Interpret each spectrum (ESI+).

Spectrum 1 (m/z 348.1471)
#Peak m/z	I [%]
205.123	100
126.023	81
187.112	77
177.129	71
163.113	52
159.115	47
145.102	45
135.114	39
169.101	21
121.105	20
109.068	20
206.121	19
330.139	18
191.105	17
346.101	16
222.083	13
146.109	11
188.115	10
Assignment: Ion formula C15H26NO6S+; adduct and structure open. RT 193 s.
Peaks:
- 145.102 C11H13+
- 159.115 C12H15+
- 169.101 C13H13+
- 187.112 C13H15O+
- 205.123 C13H17O2+
- 206.121 C9H20NO2S+
- 330.139 C15H24NO5S+ (loss of H2O)

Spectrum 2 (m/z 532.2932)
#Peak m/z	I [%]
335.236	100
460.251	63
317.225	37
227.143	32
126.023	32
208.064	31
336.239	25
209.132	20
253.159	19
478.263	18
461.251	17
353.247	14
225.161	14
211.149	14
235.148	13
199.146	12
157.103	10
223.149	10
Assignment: Likely formula C26H45NO8S ([M+H]+, ion C26H46NO8S+). Class: Steroids and steroid derivatives. RT 211 s.
Peaks:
- 126.023 C2H8NO3S+
- 157.103 C9H17S+
- 208.064 C7H14NO4S+
- 209.132 C16H17+
- 211.149 C16H19+
- 223.149 C17H19+
- 227.143 C16H19O+
- 235.148 C18H19+
- 253.159 C18H21O+
- 317.225 C24H29+
- 335.236 C24H31O+
- 353.247 C24H33O2+
- 460.251 C26H38NO4S+ (loss of H8O4)
- 478.263 C26H40NO5S+ (loss of 3 H2O)
Possible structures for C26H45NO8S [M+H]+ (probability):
- CC(CCC(=O)NCCS(=O)(=O)O)C1CCC2(O)C3C(O)CC4CC(O)CC(O)C4(C)C3CCC12C: 0.04
- CC(CCC(=O)NCCS(=O)(=O)O)C1CCC2C3C(O)C(O)C4CC(O)CCC4(C)C3CC(O)C12C (in silico): 0.03
- CC(CCC(=O)NCCS(=O)(=O)O)C1CCC2C3C(O)CC4CC(O)CC(O)C4(C)C3CC(O)C12C (in silico): 0.03
- something else: 0.90

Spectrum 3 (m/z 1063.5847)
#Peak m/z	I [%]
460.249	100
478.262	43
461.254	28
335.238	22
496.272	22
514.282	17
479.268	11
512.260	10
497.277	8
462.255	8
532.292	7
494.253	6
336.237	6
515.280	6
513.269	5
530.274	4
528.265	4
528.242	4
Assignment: Likely formula C26H45NO8S ([2M+H]+, ion C52H91N2O16S2+). Class: Steroids and steroid derivatives. Another ion of the same compound would help confirm this. RT 213 s.

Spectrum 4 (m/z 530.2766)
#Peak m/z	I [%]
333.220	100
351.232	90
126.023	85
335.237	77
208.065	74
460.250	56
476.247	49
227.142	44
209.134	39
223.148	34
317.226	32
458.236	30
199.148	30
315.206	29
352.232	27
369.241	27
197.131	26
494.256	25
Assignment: Likely formula C26H43NO8S ([M+H]+, ion C26H44NO8S+). RT 217 s.
Peaks:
- 126.023 C2H8NO3S+
- 197.131 C15H17+
- 199.148 C15H19+
- 208.065 C7H14NO4S+
- 209.134 C13H21S+
- 223.148 C17H19+
- 227.142 C16H19O+
- 317.226 C24H29+
- 333.220 C24H29O+
- 335.237 C24H31O+
- 369.241 C24H33O3+
- 458.236 C26H36NO4S+ (loss of H8O4)
- 476.247 C26H38NO5S+ (loss of 3 H2O)
- 494.256 C26H40NO6S+ (loss of 2 H2O)
Possible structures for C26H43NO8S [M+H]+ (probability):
- CC(C=CC(=O)NCCS(=O)(=O)O)C1CCC2C3C(O)C(O)C4CC(O)CCC4(C)C3CC(O)C12C: 0.10
- something else: 0.90

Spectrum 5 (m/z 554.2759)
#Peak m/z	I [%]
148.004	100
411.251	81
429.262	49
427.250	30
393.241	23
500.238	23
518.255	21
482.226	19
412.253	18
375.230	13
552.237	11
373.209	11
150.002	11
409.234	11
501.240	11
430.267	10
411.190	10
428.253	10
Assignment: Ion formula C26H45NNaO8S+; adduct and structure open. Class: Steroids and steroid derivatives. RT 226 s.

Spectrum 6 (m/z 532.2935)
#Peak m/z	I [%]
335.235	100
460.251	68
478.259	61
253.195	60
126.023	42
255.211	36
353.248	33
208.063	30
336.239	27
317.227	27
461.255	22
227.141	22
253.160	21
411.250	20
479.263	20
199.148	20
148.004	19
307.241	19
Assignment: Likely formula C26H45NO8S ([M+H]+, ion C26H46NO8S+). Class: Steroids and steroid derivatives. RT 232 s.
Peaks:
- 126.023 C2H8NO3S+
- 199.148 C15H19+
- 208.063 C7H14NO4S+
- 227.141 C16H19O+
- 253.195 C19H25+
- 255.211 C19H27+
- 307.241 C23H31+
- 317.227 C24H29+
- 335.235 C24H31O+
- 460.251 C26H38NO4S+ (loss of H8O4)
- 478.259 C26H40NO5S+ (loss of 3 H2O)

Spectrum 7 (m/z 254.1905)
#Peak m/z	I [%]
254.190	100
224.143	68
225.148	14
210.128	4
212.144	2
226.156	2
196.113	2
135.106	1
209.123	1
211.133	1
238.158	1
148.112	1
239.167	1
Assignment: Ion formula C18H24N+; adduct and structure open. RT 254 s.
Peaks:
- 210.128 C15H16N+ (loss of C3H8)
- 224.143 C16H18N+ (loss of C2H6)
- 254.190 C18H24N+ (precursor)

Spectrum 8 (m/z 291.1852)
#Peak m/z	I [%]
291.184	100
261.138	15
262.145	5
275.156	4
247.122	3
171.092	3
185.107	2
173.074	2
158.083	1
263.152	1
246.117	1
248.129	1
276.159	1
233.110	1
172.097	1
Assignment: Best ion formula, uncertain: C20H23N2+. RT 267 s.
Peaks:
- 171.092 C11H11N2+
- 185.107 C12H13N2+
- 247.122 C17H15N2+ (loss of C3H8)
- 261.138 C18H17N2+ (loss of C2H6)
- 263.152 C18H19N2+ (loss of C2H4)
- 275.156 C19H19N2+ (loss of CH4)
- 291.184 C20H23N2+ (precursor)

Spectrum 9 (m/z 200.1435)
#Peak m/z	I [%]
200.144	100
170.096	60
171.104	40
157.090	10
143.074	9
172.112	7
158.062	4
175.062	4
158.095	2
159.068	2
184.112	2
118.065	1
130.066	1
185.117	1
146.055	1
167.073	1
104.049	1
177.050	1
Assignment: Likely formula C14H17N ([M+H]+, ion C14H18N+). Class: Quinolines and derivatives. RT 269 s.
Peaks:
- 170.096 C12H12N+ (loss of C2H6)
- 172.112 C12H14N+ (loss of C2H4)
- 200.144 C14H18N+ (precursor)

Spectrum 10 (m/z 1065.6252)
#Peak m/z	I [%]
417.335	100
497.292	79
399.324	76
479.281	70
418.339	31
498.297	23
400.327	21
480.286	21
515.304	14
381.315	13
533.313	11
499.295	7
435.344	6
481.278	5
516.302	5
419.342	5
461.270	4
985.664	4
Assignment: Ion formula C54H97O16S2+; adduct and structure open. Class: Steroids and steroid derivatives. RT 288 s.
Peaks:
- 399.324 C27H43O2+
- 417.335 C27H45O3+
- 435.344 C27H47O4+
Possible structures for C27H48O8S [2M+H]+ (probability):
- 5b-Cyprinol sulfate, CC(CCCC(CO)COS(=O)(=O)O)C1CCC2C3C(O)CC4CC(O)CCC4(C)C3CC(O)C12C: 0.24
- CC(CCCC(CO)COS(=O)(=O)O)C1CCC2C3C(O)CC4CC(O)CCC4(C)C3C(O)CC12C: 0.07
- CC(CCCC(C)(O)COS(=O)(=O)O)C1CCC2C3C(O)CC4CC(O)CCC4(C)C3CC(O)C12C: 0.03
- something else: 0.66

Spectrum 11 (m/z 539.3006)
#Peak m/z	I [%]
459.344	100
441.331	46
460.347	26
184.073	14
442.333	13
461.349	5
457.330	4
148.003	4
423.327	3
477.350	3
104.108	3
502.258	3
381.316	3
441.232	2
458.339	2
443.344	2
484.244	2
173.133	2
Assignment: Level 3: related to the [M+Na]+ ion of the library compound, CC(CCCC(C)(O)COS(=O)(=O)O)C1CCC2C3C(O)CC4CC(O)CCC4(C)C3CC(O)C12C, with -O (-15.9949 Da). 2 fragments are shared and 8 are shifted. Likely C27H48O7S, observed as [M+Na]+. Most simply one oxygen fewer (a deoxy form), position undetermined. Treat the relationship as a lead only. RT 323 s.
Peaks:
- 441.331 C27H46NaO3+ (loss of H2O4S)
- 457.330 C27H46NaO4+ (loss of H2O3S)
- 459.344 C27H48NaO4+ (loss of SO3)

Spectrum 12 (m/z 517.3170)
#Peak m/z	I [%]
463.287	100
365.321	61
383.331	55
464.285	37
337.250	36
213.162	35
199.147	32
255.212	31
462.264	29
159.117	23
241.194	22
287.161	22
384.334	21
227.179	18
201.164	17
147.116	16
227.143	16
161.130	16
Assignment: Likely formula C27H48O7S ([M+H]+, ion C27H49O7S+). Class: Steroids and steroid derivatives. RT 325 s.
Peaks:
- 147.116 C11H15+
- 159.117 C12H15+
- 199.147 C15H19+
- 201.164 C15H21+
- 213.162 C16H21+
- 227.143 C16H19O+
- 227.179 C17H23+
- 241.194 C18H25+
- 337.250 C24H33O+
- 365.321 C24H45S+
- 383.331 C24H47OS+
- 463.287 C27H43O4S+ (loss of 3 H2O)
Possible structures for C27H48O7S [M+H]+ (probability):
- CC(CCCC(C)C1CCC2C3C(O)CC4CC(O)CCC4(C)C3CC(O)C12C)COS(=O)(=O)O (in silico): 0.13
- something else: 0.87

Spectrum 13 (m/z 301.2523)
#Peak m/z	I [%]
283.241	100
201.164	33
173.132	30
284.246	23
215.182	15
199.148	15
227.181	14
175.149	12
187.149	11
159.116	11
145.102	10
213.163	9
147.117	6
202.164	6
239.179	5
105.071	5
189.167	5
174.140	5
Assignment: Ion formula C21H33O+; adduct and structure open. RT 333 s.
Peaks:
- 105.071 C8H9+
- 145.102 C11H13+
- 147.117 C11H15+
- 159.116 C12H15+
- 173.132 C13H17+
- 175.149 C13H19+
- 187.149 C14H19+
- 199.148 C15H19+
- 201.164 C15H21+
- 213.163 C16H21+ (loss of C5H12O)
- 227.181 C17H23+ (loss of C4H10O)
- 239.179 C18H23+ (loss of C3H10O)
- 283.241 C21H31+ (loss of H2O)

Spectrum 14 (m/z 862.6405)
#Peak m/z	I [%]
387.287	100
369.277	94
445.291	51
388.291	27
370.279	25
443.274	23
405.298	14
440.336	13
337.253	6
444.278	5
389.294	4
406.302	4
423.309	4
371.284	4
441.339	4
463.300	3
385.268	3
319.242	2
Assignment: Ion formula C50H88NO10+; adduct and structure open. Another ion of the same compound would help confirm this. RT 338 s.
Peaks:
- 337.253 C24H33O+
- 369.277 C25H37O2+
- 387.287 C25H39O3+
- 405.298 C25H41O4+
- 440.336 C25H46NO5+
- 443.274 C34H35+

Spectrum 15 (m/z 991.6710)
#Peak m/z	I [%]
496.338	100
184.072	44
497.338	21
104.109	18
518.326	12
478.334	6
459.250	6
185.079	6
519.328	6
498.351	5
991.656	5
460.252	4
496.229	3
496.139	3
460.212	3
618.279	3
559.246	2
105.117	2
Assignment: Ion formula C48H101N2O14P2+; adduct and structure open. RT 356 s.
Peaks:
- 184.072 C5H15NO4P+
- 185.079 C9H13O4+

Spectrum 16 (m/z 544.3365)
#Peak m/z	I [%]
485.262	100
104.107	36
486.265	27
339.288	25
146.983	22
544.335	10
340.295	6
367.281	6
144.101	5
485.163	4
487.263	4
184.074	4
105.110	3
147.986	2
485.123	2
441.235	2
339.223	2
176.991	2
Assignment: Likely formula C26H52NO7P ([M+Na]+, ion C26H52NNaO7P+). RT 362 s.
Peaks:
- 104.107 C5H14NO+
- 144.101 C7H14NO2+
- 146.983 C4H4O4P+
- 485.262 C23H43NaO7P+ (loss of C3H9N)
- 544.335 C26H52NNaO7P+ (precursor)

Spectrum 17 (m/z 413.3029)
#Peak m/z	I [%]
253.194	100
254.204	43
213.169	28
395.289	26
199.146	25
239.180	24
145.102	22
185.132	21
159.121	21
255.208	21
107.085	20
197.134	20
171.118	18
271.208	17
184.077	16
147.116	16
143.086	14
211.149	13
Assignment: Best ion formula, uncertain: C27H41O3+. RT 365 s.
Peaks:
- 107.085 C8H11+
- 143.086 C11H11+
- 145.102 C11H13+
- 147.116 C11H15+
- 171.118 C13H15+
- 185.132 C14H17+
- 197.134 C15H17+
- 199.146 C15H19+
- 211.149 C16H19+
- 239.180 C18H23+
- 253.194 C19H25+

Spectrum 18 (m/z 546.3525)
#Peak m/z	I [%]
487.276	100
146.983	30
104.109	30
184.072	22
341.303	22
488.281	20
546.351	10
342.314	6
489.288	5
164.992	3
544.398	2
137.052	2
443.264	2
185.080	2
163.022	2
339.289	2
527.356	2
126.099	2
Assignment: Level 3: C26H54NO7P | [M+Na]+ | LPC 18:0 or isomer. RT 385 s.
Peaks:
- 146.983 C4H4O4P+
- 341.303 C21H41O3+
- 487.276 C23H45NaO7P+ (loss of C3H9N)
- 546.351 C26H54NNaO7P+ (precursor)

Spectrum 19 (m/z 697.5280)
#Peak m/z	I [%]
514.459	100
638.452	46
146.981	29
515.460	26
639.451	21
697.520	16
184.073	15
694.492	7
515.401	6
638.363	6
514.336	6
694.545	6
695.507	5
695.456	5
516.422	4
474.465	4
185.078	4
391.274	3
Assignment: Likely formula C37H75N2O6P ([M+Na]+, ion C37H75N2NaO6P+). RT 477 s.
Peaks:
- 146.981 C2H5NaO4P+
- 638.452 C34H66NNaO6P+ (loss of C3H9N)
- 639.451 C33H65N2NaO6P+ (loss of C4H10)
- 697.520 C37H75N2NaO6P+ (precursor)

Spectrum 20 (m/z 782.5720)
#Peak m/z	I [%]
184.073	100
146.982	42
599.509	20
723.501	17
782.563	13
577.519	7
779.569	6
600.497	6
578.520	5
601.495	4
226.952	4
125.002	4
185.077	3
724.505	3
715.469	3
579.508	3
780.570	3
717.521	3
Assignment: Ion formula C42H82NNaO8P+; adduct and structure open. Class: Glycerophospholipids. RT 516 s.
Peaks:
- 146.982 C2H5NaO4P+
- 599.509 C34H73NaO4P+
- 600.497 C36H67NNaO4+
- 782.563 C42H82NNaO8P+ (precursor)

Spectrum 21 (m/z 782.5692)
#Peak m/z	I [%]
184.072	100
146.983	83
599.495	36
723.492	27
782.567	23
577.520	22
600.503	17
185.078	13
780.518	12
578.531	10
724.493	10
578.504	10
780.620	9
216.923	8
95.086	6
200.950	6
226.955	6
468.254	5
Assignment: Ion formula C42H82NNaO8P+; adduct and structure open. RT 530 s.
Peaks:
- 95.086 C7H11+
- 146.983 C4H4O4P+
- 578.531 C40H68NO+
- 723.492 C39H73NaO8P+ (loss of C3H9N)
- 782.567 C42H82NNaO8P+ (precursor)

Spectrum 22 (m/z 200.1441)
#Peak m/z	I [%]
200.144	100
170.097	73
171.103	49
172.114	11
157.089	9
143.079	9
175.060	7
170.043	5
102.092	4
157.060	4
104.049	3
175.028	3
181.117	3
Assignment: Likely formula C14H17N ([M+H]+, ion C14H18N+). Class: Quinolines and derivatives. RT 557 s.
Peaks:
- 104.049 C7H6N+ (loss of C7H12)
- 170.097 C12H12N+ (loss of C2H6)
- 200.144 C14H18N+ (precursor)

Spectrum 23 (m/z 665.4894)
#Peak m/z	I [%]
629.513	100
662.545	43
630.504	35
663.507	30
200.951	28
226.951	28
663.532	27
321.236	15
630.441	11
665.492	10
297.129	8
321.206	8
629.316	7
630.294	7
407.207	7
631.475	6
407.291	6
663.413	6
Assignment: No confident match or formula. RT 580 s.

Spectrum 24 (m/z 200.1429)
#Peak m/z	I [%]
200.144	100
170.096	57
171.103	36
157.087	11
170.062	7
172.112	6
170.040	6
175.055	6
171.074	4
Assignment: Likely formula C14H17N ([M+H]+, ion C14H18N+). Class: Quinolines and derivatives. RT 721 s.
Peaks:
- 170.096 C12H12N+ (loss of C2H6)
- 172.112 C12H14N+ (loss of C2H4)
- 200.144 C14H18N+ (precursor)

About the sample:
Source given for the study: animalia
Mass spectrometer: maXis
Preparation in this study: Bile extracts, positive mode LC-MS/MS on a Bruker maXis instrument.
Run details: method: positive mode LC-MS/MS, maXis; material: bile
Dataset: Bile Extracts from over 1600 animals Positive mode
Keywords: Bile Acids, Animals, Bile Salts
